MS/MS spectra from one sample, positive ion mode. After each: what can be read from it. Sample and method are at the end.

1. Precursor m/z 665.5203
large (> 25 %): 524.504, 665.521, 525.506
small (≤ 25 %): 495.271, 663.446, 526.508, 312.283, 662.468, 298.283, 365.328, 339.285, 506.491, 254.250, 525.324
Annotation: Ion C35H74N2O7P+, likely [M+H]+ of C35H73N2O7P; structure open. Class: Organic phosphoric acids and derivatives. Retention time: 10.9 min.
Peaks:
- 339.285 = C21H39O3+
- 506.491 = C33H64NO2+
- 665.521 = precursor

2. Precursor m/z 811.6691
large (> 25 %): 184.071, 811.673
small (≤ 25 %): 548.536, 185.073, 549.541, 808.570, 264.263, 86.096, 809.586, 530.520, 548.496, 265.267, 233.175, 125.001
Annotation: Lipid SM 42:3;O2 (C47H91N2O6P, [M+H]+); chains and positions are not fixed. Retention time: 11.9 min.
Peaks:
- 184.071 = C5H15NO4P+
- 548.536 = C36H70NO2+

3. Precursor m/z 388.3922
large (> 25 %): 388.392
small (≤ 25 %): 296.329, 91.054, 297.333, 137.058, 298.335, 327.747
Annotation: N-Benzyldimethylstearyl ammonium, CCCCCCCCCCCCCCCCCC[N+](C)(C)Cc1ccccc1 or a close isomer (C27H50N, [M]+). Class: Benzene and substituted derivatives. Retention time: 10.0 min.
Peaks:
- 91.054 = C7H7+
- 296.329 = C20H42N+
- 388.392 = precursor
Structure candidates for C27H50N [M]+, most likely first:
- N-Benzyldimethylstearyl ammonium, CCCCCCCCCCCCCCCCCC[N+](C)(C)Cc1ccccc1, p=95%
- not listed, p=5%

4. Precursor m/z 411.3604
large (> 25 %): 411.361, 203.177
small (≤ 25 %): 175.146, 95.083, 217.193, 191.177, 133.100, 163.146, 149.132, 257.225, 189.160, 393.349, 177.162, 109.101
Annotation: The ion is C29H47O+. Retention time: 9.8 min.
Peaks:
- 109.101 = C8H13+
- 133.100 = C10H13+
- 149.132 = C11H17+
- 163.146 = C12H19+
- 175.146 = C13H19+
- 177.162 = C13H21+
- 191.177 = C14H23+
- 203.177 = C15H23+
- 217.193 = C16H25+
- 257.225 = C19H29+
- 393.349 = C29H45+
- 411.361 = precursor
Structure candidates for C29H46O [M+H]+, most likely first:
- CC1(C)CCC2=C(C1)C1CCC3C4(C)CCC(=O)C(C)(C)C4CCC3(C)C1(C)CC2, p=14%
- CC1CCC2(C)CCC3(C)C(=CCC4C5(C)CCC(=O)C(C)C5CCC43C)C2C1C, p=4%
- C=C(C)C1CCC2(C)CCC3(C)C(CCC4C5(C)CC(=O)C(C)(C)C5CCC43C)C12, p=3%
- CC(C)=CCCC(C)=C1CCC2(C)C1CCC1C3(C)CCC(=O)C(C)C3CCC12C, p=3%
- not listed, p=76%

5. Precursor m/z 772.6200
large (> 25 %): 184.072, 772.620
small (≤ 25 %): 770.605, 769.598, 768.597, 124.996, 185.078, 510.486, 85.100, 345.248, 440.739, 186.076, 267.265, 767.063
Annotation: Level 3: PC O-36:2 | C44H86NO7P | [M+H]+. Retention time: 11.5 min.
Peaks:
- 184.072 = C5H15NO4P+
- 772.620 = precursor

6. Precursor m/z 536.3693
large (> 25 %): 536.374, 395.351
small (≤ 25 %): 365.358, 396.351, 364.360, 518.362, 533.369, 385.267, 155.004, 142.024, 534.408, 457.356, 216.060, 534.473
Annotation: Precursor ion composition C27H55NO7P+; no structure assigned. Retention time: 9.4 min.
Peaks:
- 385.267 = C18H42O6P+
- 395.351 = C25H47O3+

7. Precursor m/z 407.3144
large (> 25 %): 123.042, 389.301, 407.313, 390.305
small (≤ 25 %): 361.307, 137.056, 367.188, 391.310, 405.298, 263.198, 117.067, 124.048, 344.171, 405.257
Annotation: Ion C25H43O4+, likely [M+H]+ of C25H42O4; structure open. Retention time: 9.3 min.
Peaks:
- 123.042 = C7H7O2+
- 263.198 = C17H27O2+
- 361.307 = C24H41O2+
- 389.301 = C25H41O3+
- 407.313 = precursor
Structure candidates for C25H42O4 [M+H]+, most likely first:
- O=C(O)CCCCCCCCCCCCCCCCCCc1cc(O)cc(O)c1 (in silico), p=10%
- not listed, p=90%

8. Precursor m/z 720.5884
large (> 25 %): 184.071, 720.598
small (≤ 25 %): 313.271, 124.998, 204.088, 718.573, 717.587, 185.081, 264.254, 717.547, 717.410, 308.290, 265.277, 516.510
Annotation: Lipid: PC O-32:0 (C40H82NO7P, [M+H]+). Retention time: 10.9 min.
Peaks:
- 124.998 = C2H6O4P+
- 184.071 = C5H15NO4P+
- 308.290 = C20H38NO+
- 313.271 = C19H37O3+

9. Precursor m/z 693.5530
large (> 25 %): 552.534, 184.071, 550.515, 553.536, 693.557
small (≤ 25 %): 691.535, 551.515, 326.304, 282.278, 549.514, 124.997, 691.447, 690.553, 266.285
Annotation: The ion is C37H78N2O7P+. Class: Organic phosphoric acids and derivatives. Retention time: 11.9 min.
Peaks:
- 124.997 = C4HN2O3+
- 184.071 = C5H15NO4P+
- 282.278 = C18H36NO+
- 326.304 = C20H40NO2+
- 550.515 = C35H68NO3+
- 552.534 = C35H70NO3+

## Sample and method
Species: Mus musculus
Acquired on: maXis
Preparation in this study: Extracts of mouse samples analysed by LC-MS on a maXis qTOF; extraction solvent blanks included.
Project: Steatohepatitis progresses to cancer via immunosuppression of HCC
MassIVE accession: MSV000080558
